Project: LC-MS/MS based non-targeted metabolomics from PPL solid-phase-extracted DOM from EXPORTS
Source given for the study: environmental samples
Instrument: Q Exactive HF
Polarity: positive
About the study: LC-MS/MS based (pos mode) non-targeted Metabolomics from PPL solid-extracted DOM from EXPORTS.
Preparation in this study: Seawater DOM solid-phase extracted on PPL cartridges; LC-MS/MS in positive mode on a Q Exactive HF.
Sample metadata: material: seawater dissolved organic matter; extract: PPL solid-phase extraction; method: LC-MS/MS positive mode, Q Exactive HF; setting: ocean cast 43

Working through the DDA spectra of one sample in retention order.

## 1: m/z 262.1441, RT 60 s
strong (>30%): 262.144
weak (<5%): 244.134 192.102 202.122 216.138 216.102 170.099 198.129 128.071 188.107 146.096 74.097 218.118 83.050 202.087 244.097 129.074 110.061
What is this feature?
The ion is C15H20NO3+.
Chance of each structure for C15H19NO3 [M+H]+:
  Ximoprofen, CC(C(=O)O)c1ccc(C2CCCC(=NO)C2)cc1: 0.12
  CC1=CC(CC23C(=O)OC4(C)CCC2CC43)NC1=O: 0.03
  none of these: 0.85
Peak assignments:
  262.144 = precursor
  244.134 = C15H18NO2+ (loss of H2O)
  218.118 = C13H16NO2+ (loss of C2H4O)
  216.102 = C13H14NO2+ (loss of C2H6O)
  202.087 = C12H12NO2+ (loss of C3H8O)
  198.129 = C14H16N+ (loss of CH2O2 + H2O)
  192.102 = C11H14NO2+ (loss of C4H6O)
  188.107 = C12H14NO+ (loss of C3H6O2)
  146.096 = C10H12N+ (loss of C5H8O3)
  128.071 = C6H10NO2+ (loss of C9H10O)
  110.061 = C6H8NO+ (loss of C9H12O2)
  83.050 = C5H7O+ (loss of C10H13NO2)
  74.097 = C4H12N+ (loss of C11H8O3)

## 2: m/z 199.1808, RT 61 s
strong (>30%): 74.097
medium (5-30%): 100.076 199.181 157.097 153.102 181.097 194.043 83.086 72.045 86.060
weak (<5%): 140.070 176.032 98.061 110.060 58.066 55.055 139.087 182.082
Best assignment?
Likely formula C11H22N2O ([M+H]+, ion C11H23N2O+).
Chance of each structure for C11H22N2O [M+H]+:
  3-cyclohexyl-1,1-diethylurea, CCN(CC)C(=O)NC1CCCCC1: 0.20
  none of these: 0.80
Peak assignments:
  199.181 = precursor
  100.076 = C5H10NO+ (loss of C6H13N)
  86.060 = C4H8NO+ (loss of C7H15N)
  83.086 = C6H11+ (loss of C5H12N2O)
  74.097 = C4H12N+ (loss of C7H11NO)
  72.045 = C3H6NO+ (loss of C8H17N)

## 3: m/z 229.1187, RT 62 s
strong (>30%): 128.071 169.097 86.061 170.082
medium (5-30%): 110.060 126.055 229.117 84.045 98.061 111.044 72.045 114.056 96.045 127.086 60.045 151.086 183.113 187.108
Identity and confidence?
The ion is C10H17N2O4+.
Chance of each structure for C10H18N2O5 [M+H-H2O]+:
  CC(=O)NC1C(O)OC(C)C(O)C1NC(C)=O: 0.07
  2,4-diacetamido-2,4,6-trideoxy-altrose, CC(=O)NC1C(C)OC(O)C(NC(C)=O)C1O: 0.05
  none of these: 0.88
Peak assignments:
  229.117 = precursor
  187.108 = C8H15N2O3+ (loss of C2H2O)
  183.113 = C9H15N2O2+ (loss of CH2O2)
  170.082 = C8H12NO3+ (loss of C2H5NO)
  169.097 = C8H13N2O2+ (loss of C2H4O2)
  128.071 = C6H10NO2+ (loss of C4H7NO2)
  127.086 = C6H11N2O+ (loss of C4H6O3)
  126.055 = C6H8NO2+ (loss of C4H9NO2)
  114.056 = C5H8NO2+ (loss of C5H9NO2)
  111.044 = C6H7O2+ (loss of C4H10N2O2)
  110.060 = C6H8NO+ (loss of C4H9NO3)
  98.061 = C5H8NO+ (loss of C5H9NO3)
  96.045 = C5H6NO+ (loss of C5H11NO3)
  86.061 = C4H8NO+ (loss of C6H9NO3)
  84.045 = C4H6NO+ (loss of C6H11NO3)
  72.045 = C3H6NO+ (loss of C7H11NO3)
  60.045 = C2H6NO+ (loss of C8H11NO3)

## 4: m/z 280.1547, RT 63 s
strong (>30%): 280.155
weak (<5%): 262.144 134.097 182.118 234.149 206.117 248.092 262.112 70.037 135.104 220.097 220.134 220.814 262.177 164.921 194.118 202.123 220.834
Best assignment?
The ion is C15H22NO4+.
Peak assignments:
  280.155 = precursor
  262.144 = C15H20NO3+ (loss of H2O)
  234.149 = C14H20NO2+ (loss of CH2O2)
  220.134 = C13H18NO2+ (loss of C2H4O2)
  220.097 = C12H14NO3+ (loss of C3H8O)
  202.123 = C13H16NO+ (loss of C2H6O3)
  194.118 = C11H16NO2+ (loss of C4H6O2)
  182.118 = C10H16NO2+ (loss of C5H6O2)
  135.104 = C9H13N+•
  134.097 = C9H12N+ (loss of C6H10O4)

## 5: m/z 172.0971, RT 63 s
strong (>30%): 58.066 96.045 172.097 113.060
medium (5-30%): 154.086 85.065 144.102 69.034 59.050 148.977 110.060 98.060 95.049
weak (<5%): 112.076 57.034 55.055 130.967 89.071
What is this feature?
The ion is C8H14NO3+.
Peak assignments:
  172.097 = precursor
  154.086 = C8H12NO2+ (loss of H2O)
  144.102 = C7H14NO2+ (loss of CO)
  113.060 = C6H9O2+ (loss of C2H5NO)
  112.076 = C6H10NO+ (loss of C2H4O2)
  110.060 = C6H8NO+ (loss of C2H6O2)
  98.060 = C5H8NO+ (loss of C3H6O2)
  96.045 = C5H6NO+ (loss of C3H8O2)
  95.049 = C6H7O+ (loss of C2H7NO2)
  85.065 = C5H9O+ (loss of C3H5NO2)
  69.034 = C4H5O+ (loss of C4H9NO2)
  59.050 = C3H7O+ (loss of C5H7NO2)
  58.066 = C3H8N+ (loss of C5H6O3)
  57.034 = C3H5O+ (loss of C5H9NO2)
